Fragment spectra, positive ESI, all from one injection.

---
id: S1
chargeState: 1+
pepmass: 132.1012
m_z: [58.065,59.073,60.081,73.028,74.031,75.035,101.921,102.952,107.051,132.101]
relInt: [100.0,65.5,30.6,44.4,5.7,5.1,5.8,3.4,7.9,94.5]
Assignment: The ion is C6H14NO2+. Retention time: 0.7 min.
Ranked candidates for C6H13NO2 [M+H]+: 0.45 Beta-alanine betaine, C[N+](C)(C)CCC(=O)[O-]; 0.55 none of these
Annotated peaks: 58.065: C3H8N+ (C3H6O2 lost); 60.081: C3H10N+ (C3H4O2 lost); 73.028: C3H5O2+ (C3H9N lost); 132.101: C6H14NO2+ (precursor)

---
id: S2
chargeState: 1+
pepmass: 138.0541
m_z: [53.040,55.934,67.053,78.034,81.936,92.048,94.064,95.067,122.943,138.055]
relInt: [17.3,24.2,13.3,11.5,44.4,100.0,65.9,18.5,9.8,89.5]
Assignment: The ion is C7H8NO2+. Class: Pyridines and derivatives. Retention time: 0.7 min.
Annotated peaks: 53.040: C4H5+ (C3H3NO2 lost); 67.053: C5H7+ (C2HNO2 lost); 78.034: C5H4N+ (C2H4O2 lost); 92.048: C6H6N+ (CH2O2 lost); 94.064: C6H8N+ (CO2 lost); 138.055: C7H8NO2+ (precursor)

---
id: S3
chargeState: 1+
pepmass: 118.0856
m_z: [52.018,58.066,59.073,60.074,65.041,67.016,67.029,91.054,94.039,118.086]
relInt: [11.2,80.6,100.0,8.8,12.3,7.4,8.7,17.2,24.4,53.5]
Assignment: The ion is C5H12NO2+. Class: Carboxylic acids and derivatives. Retention time: 1.2 min.
Annotated peaks: 52.018: C3H2N+ (C2H10O2 lost); 58.066: C3H8N+ (C2H4O2 lost); 118.086: C5H12NO2+ (precursor)

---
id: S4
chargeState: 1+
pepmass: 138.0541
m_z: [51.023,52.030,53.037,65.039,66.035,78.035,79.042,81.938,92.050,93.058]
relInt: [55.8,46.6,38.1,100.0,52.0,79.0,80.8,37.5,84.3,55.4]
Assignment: The ion is C7H8NO2+. Class: Pyridines and derivatives. Retention time: 0.8 min.
Annotated peaks: 51.023: C4H3+ (C3H5NO2 lost); 53.037: C4H5+ (C3H3NO2 lost); 65.039: C5H5+ (C2H3NO2 lost); 66.035: C4H4N+ (C3H4O2 lost); 92.050: C6H6N+ (CH2O2 lost)

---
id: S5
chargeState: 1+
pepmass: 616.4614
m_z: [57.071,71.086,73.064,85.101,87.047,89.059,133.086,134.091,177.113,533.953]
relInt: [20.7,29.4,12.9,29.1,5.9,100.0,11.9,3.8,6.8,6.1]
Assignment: Ion C30H66NO11+, likely [M+NH4]+ of C30H62O11; structure open. Retention time: 2.3 min.
Ranked candidates for C30H62O11 [M+NH4]+: 0.46 CCCCCCCCCCOCCOCCOCCOCCOCCOCCOCCOCCOCCOCCO; 0.54 none of these
Annotated peaks: 57.071: C4H9+; 71.086: C5H11+; 73.064: C4H9O+; 85.101: C6H13+; 89.059: C4H9O2+; 133.086: C6H13O3+; 177.113: C8H17O4+

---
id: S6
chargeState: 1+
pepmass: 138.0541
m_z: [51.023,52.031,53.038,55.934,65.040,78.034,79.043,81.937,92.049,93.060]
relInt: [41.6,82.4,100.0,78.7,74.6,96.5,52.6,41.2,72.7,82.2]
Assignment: The ion is C7H8NO2+. Retention time: 0.8 min.
Annotated peaks: 51.023: C4H3+ (C3H5NO2 lost); 53.038: C4H5+ (C3H3NO2 lost); 65.040: C5H5+ (C2H3NO2 lost); 78.034: C5H4N+ (C2H4O2 lost); 92.049: C6H6N+ (CH2O2 lost)

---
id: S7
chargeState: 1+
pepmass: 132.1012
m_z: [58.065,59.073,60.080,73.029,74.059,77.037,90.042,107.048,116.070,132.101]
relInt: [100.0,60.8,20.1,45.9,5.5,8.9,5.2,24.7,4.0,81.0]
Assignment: Ion C6H14NO2+, likely [M+H]+ of C6H13NO2; structure open. Retention time: 0.8 min.
Ranked candidates for C6H13NO2 [M+H]+: 0.56 Beta-alanine betaine, C[N+](C)(C)CCC(=O)[O-]; 0.44 none of these
Annotated peaks: 58.065: C3H8N+ (C3H6O2 lost); 60.080: C3H10N+ (C3H4O2 lost); 73.029: C3H5O2+ (C3H9N lost); 74.059: C3H8NO+ (C3H6O lost); 116.070: C5H10NO2+ (CH4 lost); 132.101: C6H14NO2+ (precursor)

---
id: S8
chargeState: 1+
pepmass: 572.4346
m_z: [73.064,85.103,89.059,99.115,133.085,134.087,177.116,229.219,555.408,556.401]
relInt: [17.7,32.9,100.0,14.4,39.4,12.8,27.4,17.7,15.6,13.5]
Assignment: The ion is C28H62NO10+. Class: Organooxygen compounds. Retention time: 2.4 min.
Annotated peaks: 73.064: C4H9O+; 89.059: C4H9O2+; 99.115: C7H15+; 133.085: C6H13O3+; 555.408: C28H59O10+ (NH3 lost); 556.401: C27H58NO10+ (CH4 lost)

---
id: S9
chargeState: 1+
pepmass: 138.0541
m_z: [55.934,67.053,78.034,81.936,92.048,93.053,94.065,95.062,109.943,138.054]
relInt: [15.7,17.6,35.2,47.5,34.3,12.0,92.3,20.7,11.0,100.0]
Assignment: The ion is C7H8NO2+. Class: Pyridines and derivatives. Retention time: 0.8 min.
Annotated peaks: 67.053: C5H7+ (C2HNO2 lost); 78.034: C5H4N+ (C2H4O2 lost); 92.048: C6H6N+ (CH2O2 lost); 94.065: C6H8N+ (CO2 lost); 138.054: C7H8NO2+ (precursor)

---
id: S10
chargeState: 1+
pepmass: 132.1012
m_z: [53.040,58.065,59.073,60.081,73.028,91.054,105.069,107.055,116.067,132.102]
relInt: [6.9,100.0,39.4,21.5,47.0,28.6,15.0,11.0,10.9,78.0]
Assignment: The ion is C6H14NO2+. Retention time: 1.6 min.
Ranked candidates for C6H13NO2 [M+H]+: 0.43 Beta-alanine betaine, C[N+](C)(C)CCC(=O)[O-]; 0.57 none of these
Annotated peaks: 53.040: C4H5+ (C2H9NO2 lost); 58.065: C3H8N+ (C3H6O2 lost); 60.081: C3H10N+ (C3H4O2 lost); 73.028: C3H5O2+ (C3H9N lost); 132.102: C6H14NO2+ (precursor)

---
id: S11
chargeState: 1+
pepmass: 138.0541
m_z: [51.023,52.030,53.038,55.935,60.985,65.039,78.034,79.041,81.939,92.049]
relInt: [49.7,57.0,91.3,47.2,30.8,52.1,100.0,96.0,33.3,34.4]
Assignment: The ion is C7H8NO2+. Class: Pyridines and derivatives. Retention time: 0.9 min.
Annotated peaks: 51.023: C4H3+ (C3H5NO2 lost); 53.038: C4H5+ (C3H3NO2 lost); 65.039: C5H5+ (C2H3NO2 lost); 78.034: C5H4N+ (C2H4O2 lost); 92.049: C6H6N+ (CH2O2 lost)

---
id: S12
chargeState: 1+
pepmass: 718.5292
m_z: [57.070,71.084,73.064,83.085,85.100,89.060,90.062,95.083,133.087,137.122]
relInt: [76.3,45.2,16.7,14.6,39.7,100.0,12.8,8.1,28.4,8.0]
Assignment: Ion C35H76NO13+, likely [M+NH4]+ of C35H72O13; structure open. Retention time: 2.4 min.
Ranked candidates for C35H72O13 [M+NH4]+: 0.48 CCCCCCCCCCCOCCOCCOCCOCCOCCOCCOCCOCCOCCOCCOCCOCCO; 0.52 none of these
Annotated peaks: 57.070: C4H9+; 71.084: C5H11+; 73.064: C4H9O+; 83.085: C6H11+; 85.100: C6H13+; 89.060: C4H9O2+; 133.087: C6H13O3+

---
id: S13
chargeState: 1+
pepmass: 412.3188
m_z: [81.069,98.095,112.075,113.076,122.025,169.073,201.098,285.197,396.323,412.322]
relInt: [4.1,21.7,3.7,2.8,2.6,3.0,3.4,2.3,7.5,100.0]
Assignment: The ion is C27H42NO2+. Retention time: 1.7 min.
Annotated peaks: 81.069: C6H9+; 98.095: C6H12N+; 112.075: C6H10NO+; 122.025: C6H4NO2+; 412.322: C27H42NO2+ (precursor)

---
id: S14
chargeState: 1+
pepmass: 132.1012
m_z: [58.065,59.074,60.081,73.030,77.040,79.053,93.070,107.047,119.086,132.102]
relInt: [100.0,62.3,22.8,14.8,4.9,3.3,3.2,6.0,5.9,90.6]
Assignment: Ion C6H14NO2+, likely [M+H]+ of C6H13NO2; structure open. Retention time: 2.2 min.
Ranked candidates for C6H13NO2 [M+H]+: 0.56 Beta-alanine betaine, C[N+](C)(C)CCC(=O)[O-]; 0.44 none of these
Annotated peaks: 58.065: C3H8N+ (C3H6O2 lost); 60.081: C3H10N+ (C3H4O2 lost); 132.102: C6H14NO2+ (precursor)

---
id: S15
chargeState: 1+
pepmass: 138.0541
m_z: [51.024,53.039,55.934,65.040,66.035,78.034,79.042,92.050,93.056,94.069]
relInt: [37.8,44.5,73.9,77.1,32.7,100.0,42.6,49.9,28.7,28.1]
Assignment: The ion is C7H8NO2+. Retention time: 0.7 min.
Annotated peaks: 51.024: C4H3+ (C3H5NO2 lost); 53.039: C4H5+ (C3H3NO2 lost); 65.040: C5H5+ (C2H3NO2 lost); 78.034: C5H4N+ (C2H4O2 lost); 92.050: C6H6N+ (CH2O2 lost)

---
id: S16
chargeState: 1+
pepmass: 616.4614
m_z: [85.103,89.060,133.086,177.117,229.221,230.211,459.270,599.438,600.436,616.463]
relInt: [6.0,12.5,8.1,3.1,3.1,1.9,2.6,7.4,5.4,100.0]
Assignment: Ion C30H66NO11+, likely [M+NH4]+ of C30H62O11; structure open. Retention time: 2.3 min.
Ranked candidates for C30H62O11 [M+NH4]+: 0.46 CCCCCCCCCCOCCOCCOCCOCCOCCOCCOCCOCCOCCOCCO; 0.54 none of these
Annotated peaks: 89.060: C4H9O2+; 133.086: C6H13O3+; 230.211: C13H28NO2+; 599.438: C30H63O11+ (NH3 lost); 616.463: C30H66NO11+ (precursor)

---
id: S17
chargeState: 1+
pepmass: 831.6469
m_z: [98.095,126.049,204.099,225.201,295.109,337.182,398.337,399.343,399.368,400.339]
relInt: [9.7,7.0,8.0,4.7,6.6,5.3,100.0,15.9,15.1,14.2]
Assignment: Unknown. Retention time: 1.9 min.

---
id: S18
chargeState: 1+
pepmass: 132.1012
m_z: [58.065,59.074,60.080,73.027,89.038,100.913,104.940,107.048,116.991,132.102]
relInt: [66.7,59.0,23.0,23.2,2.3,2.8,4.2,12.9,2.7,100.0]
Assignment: Ion C6H14NO2+, likely [M+H]+ of C6H13NO2; structure open. Retention time: 0.6 min.
Ranked candidates for C6H13NO2 [M+H]+: 0.56 Beta-alanine betaine, C[N+](C)(C)CCC(=O)[O-]; 0.44 none of these
Annotated peaks: 58.065: C3H8N+ (C3H6O2 lost); 73.027: C3H5O2+ (C3H9N lost); 132.102: C6H14NO2+ (precursor)

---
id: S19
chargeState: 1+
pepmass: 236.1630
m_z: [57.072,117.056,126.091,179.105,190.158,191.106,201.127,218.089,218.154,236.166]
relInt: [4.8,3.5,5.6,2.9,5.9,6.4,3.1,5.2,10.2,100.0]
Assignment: Best ion formula, uncertain: C14H22NO2+. Retention time: 1.3 min.
Annotated peaks: 126.091: C7H12NO+; 179.105: C11H15O2+ (C3H7N lost); 190.158: C13H20N+ (CH2O2 lost); 191.106: C12H15O2+ (C2H7N lost); 201.127: C14H17O+ (H2O + NH3 lost); 218.154: C14H20NO+ (H2O lost); 236.166: C14H22NO2+ (precursor)

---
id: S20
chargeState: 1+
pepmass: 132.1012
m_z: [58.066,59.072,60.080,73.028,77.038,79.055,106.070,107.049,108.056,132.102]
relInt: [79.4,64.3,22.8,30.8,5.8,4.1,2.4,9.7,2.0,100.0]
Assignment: Ion C6H14NO2+, likely [M+H]+ of C6H13NO2; structure open. Retention time: 0.8 min.
Ranked candidates for C6H13NO2 [M+H]+: 0.56 Beta-alanine betaine, C[N+](C)(C)CCC(=O)[O-]; 0.44 none of these
Annotated peaks: 58.066: C3H8N+ (C3H6O2 lost); 60.080: C3H10N+ (C3H4O2 lost); 73.028: C3H5O2+ (C3H9N lost); 79.055: C6H7+ (2 H2O + NH3 lost); 132.102: C6H14NO2+ (precursor)

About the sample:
Organism: Antarctic bacteria
Instrument: Agilent QTOF
Treatment: sodium nitroprusside (SNP)
Title: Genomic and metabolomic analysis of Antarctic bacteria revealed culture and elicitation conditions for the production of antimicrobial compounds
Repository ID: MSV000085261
